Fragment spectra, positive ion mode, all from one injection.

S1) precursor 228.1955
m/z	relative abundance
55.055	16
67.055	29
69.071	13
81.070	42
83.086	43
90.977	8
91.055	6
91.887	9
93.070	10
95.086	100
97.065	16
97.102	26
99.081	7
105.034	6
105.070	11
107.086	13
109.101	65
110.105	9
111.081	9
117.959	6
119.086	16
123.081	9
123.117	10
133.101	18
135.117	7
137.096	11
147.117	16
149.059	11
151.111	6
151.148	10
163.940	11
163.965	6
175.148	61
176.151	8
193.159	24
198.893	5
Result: Composition C13H26NO2+; not identified further. Likely class: Fatty Acyls. (p = 1.00). RT = 4.0 min.
Peak assignments: 55.055: C4H7+ (C9H19NO2 lost); 67.055: C5H7+ (C8H19NO2 lost); 69.071: C5H9+ (C8H17NO2 lost); 81.070: C6H9+ (C7H17NO2 lost); 83.086: C6H11+ (C7H15NO2 lost); 91.055: C7H7+ (C6H19NO2 lost); 93.070: C7H9+ (C6H17NO2 lost); 95.086: C7H11+ (C6H15NO2 lost); 97.065: C6H9O+ (C7H17NO lost); 97.102: C7H13+ (C6H13NO2 lost); 99.081: C6H11O+ (C7H15NO lost); 105.070: C8H9+ (C5H17NO2 lost); 107.086: C8H11+ (C5H15NO2 lost); 109.101: C8H13+ (C5H13NO2 lost); 111.081: C7H11O+ (C6H15NO lost); 119.086: C9H11+ (C4H15NO2 lost); 123.081: C8H11O+ (C5H15NO lost); 123.117: C9H15+ (C4H11NO2 lost); 133.101: C10H13+ (C3H13NO2 lost); 135.117: C10H15+ (C3H11NO2 lost); 147.117: C11H15+ (C2H11NO2 lost); 151.111: C10H15O+ (C3H11NO lost); 151.148: C11H19+ (C2H7NO2 lost); 175.148: C13H19+ (2 H2O + NH3 lost); 193.159: C13H21O+ (H2O + NH3 lost)

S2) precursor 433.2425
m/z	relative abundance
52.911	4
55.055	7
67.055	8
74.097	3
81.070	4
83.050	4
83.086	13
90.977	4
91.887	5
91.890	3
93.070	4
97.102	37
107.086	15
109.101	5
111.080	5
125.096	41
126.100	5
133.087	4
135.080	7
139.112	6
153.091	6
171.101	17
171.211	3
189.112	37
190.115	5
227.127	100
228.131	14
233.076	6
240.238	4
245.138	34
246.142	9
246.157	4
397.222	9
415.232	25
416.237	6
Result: Tentative composition C21H37O9+. RT = 4.1 min.
Peak assignments: 55.055: C4H7+; 67.055: C5H7+; 81.070: C6H9+; 83.050: C5H7O+; 83.086: C6H11+; 97.102: C7H13+; 107.086: C8H11+; 109.101: C8H13+; 111.080: C7H11O+; 125.096: C8H13O+; 135.080: C9H11O+; 139.112: C9H15O+; 153.091: C9H13O2+; 171.101: C9H15O3+; 189.112: C9H17O4+; 227.127: C12H19O4+; 245.138: C12H21O5+ (C9H16O4 lost); 397.222: C21H33O7+ (2 H2O lost)

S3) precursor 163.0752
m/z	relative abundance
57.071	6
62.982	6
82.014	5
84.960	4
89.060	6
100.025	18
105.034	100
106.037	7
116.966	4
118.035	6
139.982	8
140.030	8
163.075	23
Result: Composition C10H11O2+; not identified further. (p = 0.94). RT = 4.1 min.
Peak assignments: 105.034: C7H5O+ (C3H6O lost); 163.075: precursor

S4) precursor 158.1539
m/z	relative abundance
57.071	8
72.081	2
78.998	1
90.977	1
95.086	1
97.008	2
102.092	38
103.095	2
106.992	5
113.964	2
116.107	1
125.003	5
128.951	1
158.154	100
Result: Composition C9H20NO+; not identified further. (p = 1.00). RT = 4.1 min.
Peak assignments: 57.071: C4H9+ (C5H11NO lost); 72.081: C4H10N+ (C5H10O lost); 102.092: C5H12NO+ (C4H8 lost); 158.154: precursor

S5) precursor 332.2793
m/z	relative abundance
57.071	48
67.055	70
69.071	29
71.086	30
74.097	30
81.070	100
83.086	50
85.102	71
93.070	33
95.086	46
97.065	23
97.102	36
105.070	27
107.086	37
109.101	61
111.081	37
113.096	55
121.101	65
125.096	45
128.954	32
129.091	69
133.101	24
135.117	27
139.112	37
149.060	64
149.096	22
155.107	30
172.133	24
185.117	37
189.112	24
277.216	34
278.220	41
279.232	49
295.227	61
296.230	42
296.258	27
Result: Composition C18H38NO4+; not identified further. (p = 1.00). RT = 4.1 min.
Peak assignments: 57.071: C4H9+; 67.055: C5H7+; 69.071: C5H9+; 71.086: C5H11+; 81.070: C6H9+; 83.086: C6H11+; 85.102: C6H13+; 93.070: C7H9+; 95.086: C7H11+; 97.065: C6H9O+; 97.102: C7H13+; 105.070: C8H9+; 107.086: C8H11+; 109.101: C8H13+; 111.081: C7H11O+; 113.096: C7H13O+; 121.101: C9H13+; 125.096: C8H13O+; 129.091: C7H13O2+; 133.101: C10H13+ (C8H25NO4 lost); 135.117: C10H15+ (C8H23NO4 lost); 139.112: C9H15O+ (C9H23NO3 lost); 149.096: C10H13O+ (C8H25NO3 lost); 155.107: C9H15O2+ (C9H23NO2 lost); 172.133: C9H18NO2+ (C9H20O2 lost); 189.112: C9H17O4+ (C9H21N lost); 279.232: C18H31O2+ (2 H2O + NH3 lost); 296.258: C18H34NO2+ (2 H2O lost)

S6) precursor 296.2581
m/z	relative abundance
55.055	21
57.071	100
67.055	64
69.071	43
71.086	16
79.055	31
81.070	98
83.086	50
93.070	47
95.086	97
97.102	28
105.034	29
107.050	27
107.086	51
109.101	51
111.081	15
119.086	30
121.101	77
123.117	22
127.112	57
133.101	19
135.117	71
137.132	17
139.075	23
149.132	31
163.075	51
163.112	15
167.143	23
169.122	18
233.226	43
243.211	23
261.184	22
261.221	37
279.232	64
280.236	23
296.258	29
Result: Composition C18H34NO2+; not identified further. (p = 1.00). RT = 4.2 min.
Peak assignments: 55.055: C4H7+; 57.071: C4H9+; 67.055: C5H7+; 69.071: C5H9+; 71.086: C5H11+; 79.055: C6H7+; 81.070: C6H9+; 83.086: C6H11+; 93.070: C7H9+; 95.086: C7H11+; 97.102: C7H13+ (C11H21NO2 lost); 105.034: C7H5O+ (C11H29NO lost); 107.050: C7H7O+ (C11H27NO lost); 107.086: C8H11+ (C10H23NO2 lost); 109.101: C8H13+ (C10H21NO2 lost); 111.081: C7H11O+ (C11H23NO lost); 119.086: C9H11+ (C9H23NO2 lost); 121.101: C9H13+ (C9H21NO2 lost); 123.117: C9H15+ (C9H19NO2 lost); 127.112: C8H15O+ (C10H19NO lost); 133.101: C10H13+ (C8H21NO2 lost); 135.117: C10H15+ (C8H19NO2 lost); 137.132: C10H17+ (C8H17NO2 lost); 139.075: C8H11O2+ (C10H23N lost); 149.132: C11H17+ (C7H17NO2 lost); 167.143: C11H19O+ (C7H15NO lost); 169.122: C10H17O2+ (C8H17N lost); 233.226: C17H29+ (CH5NO2 lost); 243.211: C18H27+ (2 H2O + NH3 lost); 261.221: C18H29O+ (H2O + NH3 lost); 279.232: C18H31O2+ (NH3 lost); 296.258: precursor

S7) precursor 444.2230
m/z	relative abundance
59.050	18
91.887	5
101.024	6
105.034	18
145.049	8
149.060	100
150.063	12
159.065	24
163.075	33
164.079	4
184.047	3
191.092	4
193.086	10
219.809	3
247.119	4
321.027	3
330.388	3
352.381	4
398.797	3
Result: C21H34NO9+; most likely C21H30O9 as [M+NH4]+. No structure assigned. Likely class: Benzene and substituted derivatives. (p = 0.95). RT = 4.2 min.
Peak assignments: 59.050: C3H7O+; 101.024: C4H5O3+; 105.034: C7H5O+; 145.049: C6H9O4+; 149.060: C9H9O2+; 159.065: C7H11O4+; 163.075: C10H11O2+; 193.086: C11H13O3+

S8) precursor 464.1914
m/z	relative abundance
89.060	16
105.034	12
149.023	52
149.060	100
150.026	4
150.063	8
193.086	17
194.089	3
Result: C23H30NO9+; most likely C23H26O9 as [M+NH4]+. No structure assigned. Likely class: Benzene and substituted derivatives. (p = 0.99). RT = 4.3 min.
Ranked candidates for C23H26O9 [M+NH4]+: O=C(OCCOCCOC(=O)c1ccccc1C(=O)OCCOCCO)c1ccccc1 (in silico) 23%; none of these 77%
Peak assignments: 89.060: C4H9O2+; 105.034: C7H5O+; 149.023: C8H5O3+; 149.060: C9H9O2+; 193.086: C11H13O3+

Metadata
Organism or sample type: Homo sapiens
Acquired on: Q Exactive
Study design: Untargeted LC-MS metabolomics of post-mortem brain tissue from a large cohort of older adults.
Sample: material: brain tissue
Project: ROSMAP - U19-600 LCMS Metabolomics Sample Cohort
